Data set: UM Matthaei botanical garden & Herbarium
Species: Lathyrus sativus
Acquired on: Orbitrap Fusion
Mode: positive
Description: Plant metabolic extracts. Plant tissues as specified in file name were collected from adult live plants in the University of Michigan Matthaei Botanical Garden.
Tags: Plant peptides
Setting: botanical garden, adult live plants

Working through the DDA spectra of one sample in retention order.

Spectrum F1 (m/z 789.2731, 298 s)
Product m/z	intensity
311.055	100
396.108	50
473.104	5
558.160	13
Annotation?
Unknown.

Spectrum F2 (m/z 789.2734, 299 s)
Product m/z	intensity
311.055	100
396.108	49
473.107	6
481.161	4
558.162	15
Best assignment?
Not annotated.

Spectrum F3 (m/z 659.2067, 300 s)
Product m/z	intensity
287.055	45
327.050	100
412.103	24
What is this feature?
Unassigned.

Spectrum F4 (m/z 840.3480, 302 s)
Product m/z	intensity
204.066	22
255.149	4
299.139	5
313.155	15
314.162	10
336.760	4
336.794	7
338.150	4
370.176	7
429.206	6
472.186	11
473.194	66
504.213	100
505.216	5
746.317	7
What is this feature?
Not annotated.

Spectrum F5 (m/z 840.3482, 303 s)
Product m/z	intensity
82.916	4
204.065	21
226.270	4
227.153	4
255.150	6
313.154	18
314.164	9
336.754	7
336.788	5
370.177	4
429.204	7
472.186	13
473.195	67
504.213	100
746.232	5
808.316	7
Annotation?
No confident match or formula.
